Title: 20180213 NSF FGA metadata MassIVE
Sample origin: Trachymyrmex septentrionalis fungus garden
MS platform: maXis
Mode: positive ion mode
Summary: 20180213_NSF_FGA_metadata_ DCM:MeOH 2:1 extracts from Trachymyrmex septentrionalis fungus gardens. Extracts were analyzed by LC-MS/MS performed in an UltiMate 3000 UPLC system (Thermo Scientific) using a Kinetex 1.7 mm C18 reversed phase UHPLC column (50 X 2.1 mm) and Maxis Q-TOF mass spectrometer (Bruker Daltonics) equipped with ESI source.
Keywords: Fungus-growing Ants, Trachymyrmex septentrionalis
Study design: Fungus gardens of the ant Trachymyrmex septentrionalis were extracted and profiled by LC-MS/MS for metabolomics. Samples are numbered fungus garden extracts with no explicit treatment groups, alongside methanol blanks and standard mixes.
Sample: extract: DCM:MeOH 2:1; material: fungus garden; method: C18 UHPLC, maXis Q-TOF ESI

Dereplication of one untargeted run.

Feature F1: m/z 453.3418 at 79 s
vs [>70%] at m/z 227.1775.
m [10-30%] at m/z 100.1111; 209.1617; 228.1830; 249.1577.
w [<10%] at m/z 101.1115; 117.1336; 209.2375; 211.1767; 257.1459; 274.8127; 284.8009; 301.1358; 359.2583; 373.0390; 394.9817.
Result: The ion is C24H45N4O4+. Estimated probability 0.91.
Peaks: 100.1111 = C6H14N+; 209.1617 = C7H21N4O3+; 227.1775 = C17H23+; 249.1577 = C14H21N2O2+

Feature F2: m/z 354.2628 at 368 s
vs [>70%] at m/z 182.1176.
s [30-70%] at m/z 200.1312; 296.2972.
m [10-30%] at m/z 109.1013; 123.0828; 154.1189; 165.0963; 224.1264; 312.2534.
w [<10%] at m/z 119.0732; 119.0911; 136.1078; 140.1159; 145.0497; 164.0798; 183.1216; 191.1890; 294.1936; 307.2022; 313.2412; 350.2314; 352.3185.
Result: The ion is C20H36NO4+. Estimated probability 0.94.
Peaks: 109.1013 = C8H13+; 145.0497 = C6H9O4+; 182.1176 = C10H16NO2+; 224.1264 = C12H18NO3+; 312.2534 = C18H34NO3+

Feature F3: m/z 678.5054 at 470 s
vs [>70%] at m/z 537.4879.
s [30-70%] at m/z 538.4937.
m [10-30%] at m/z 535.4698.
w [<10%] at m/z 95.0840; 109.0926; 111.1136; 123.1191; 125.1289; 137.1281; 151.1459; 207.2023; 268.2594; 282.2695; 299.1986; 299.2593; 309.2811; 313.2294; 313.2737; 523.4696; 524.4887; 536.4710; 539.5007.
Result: Fragments are those of a phosphatidylethanolamine. Mass fits PE 31:0, C36H72NO8P, as [M+H]+. Only the total of carbons and double bonds is known.
Peaks: 95.0840 = C7H11+; 299.2593 = C18H35O3+; 523.4696 = C33H63O4+; 535.4698 = C34H63O4+; 537.4879 = C34H65O4+; 539.5007 = C34H67O4+

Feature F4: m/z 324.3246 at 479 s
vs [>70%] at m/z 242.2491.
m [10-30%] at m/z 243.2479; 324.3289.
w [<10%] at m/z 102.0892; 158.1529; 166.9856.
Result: C21H42NO+; most likely C21H41NO as [M+H]+. No structure assigned. Estimated probability 0.99.
Peaks: 242.2491 = C15H32NO+; 324.3289 = C21H42NO+ precursor
Chance of each structure for C21H41NO [M+H]+: 23% CCCCCCCCCCCCCCC(=O)NC1CCCCC1 (in silico); 77% none of these

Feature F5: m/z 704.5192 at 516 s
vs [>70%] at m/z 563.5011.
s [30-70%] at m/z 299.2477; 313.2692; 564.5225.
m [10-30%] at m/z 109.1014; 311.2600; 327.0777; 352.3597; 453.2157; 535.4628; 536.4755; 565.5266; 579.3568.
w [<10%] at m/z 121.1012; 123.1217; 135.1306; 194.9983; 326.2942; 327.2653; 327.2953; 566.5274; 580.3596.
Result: [M+H]+ of PE 33:1, C38H74NO8P (rule-based lipid annotation).
Peaks: 109.1014 = C8H13+; 121.1012 = C9H13+; 327.2653 = C23H35O+; 536.4755 = C30H67NO4P+; 563.5011 = C36H67O4+

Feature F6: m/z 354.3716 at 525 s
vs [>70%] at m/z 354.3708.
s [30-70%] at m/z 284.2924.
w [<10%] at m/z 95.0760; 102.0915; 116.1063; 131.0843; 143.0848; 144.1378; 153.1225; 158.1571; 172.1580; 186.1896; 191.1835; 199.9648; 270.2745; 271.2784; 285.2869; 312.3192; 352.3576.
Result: C23H48NO+; most likely C23H47NO as [M+H]+. No structure assigned. Estimated probability 0.93.
Peaks: 102.0915 = C5H12NO+; 284.2924 = C18H38NO+; 354.3708 = C23H48NO+ precursor
Chance of each structure for C23H47NO [M+H]+: 10% amylamine-C18:0, CCCCCCCCCCCCCCCCCC(=O)NCCCCC; 7% N-(3-methylbutyl)octadecanamide, CCCCCCCCCCCCCCCCCC(=O)NCCC(C)C; 4% N-hexylheptadecanamide, CCCCCCCCCCCCCCCCC(=O)NCCCCCC; 79% none of these

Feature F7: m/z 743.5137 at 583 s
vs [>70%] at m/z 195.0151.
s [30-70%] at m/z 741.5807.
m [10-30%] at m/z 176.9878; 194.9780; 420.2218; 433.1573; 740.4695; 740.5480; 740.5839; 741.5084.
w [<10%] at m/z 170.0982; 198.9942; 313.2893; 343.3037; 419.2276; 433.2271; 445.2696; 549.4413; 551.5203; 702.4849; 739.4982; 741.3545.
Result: No confident match or formula.

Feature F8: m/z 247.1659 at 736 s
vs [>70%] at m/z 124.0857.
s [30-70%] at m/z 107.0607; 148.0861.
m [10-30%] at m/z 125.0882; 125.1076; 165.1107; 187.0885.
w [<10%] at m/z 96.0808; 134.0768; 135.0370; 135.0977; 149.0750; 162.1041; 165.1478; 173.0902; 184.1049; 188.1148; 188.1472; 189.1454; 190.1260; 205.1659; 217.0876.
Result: The ion is C12H19N6+. Estimated probability 0.91.
Peaks: 96.0808 = C6H10N+; 107.0607 = C6H7N2+; 124.0857 = C6H10N3+; 125.1076 = C7H13N2+; 148.0861 = C8H10N3+
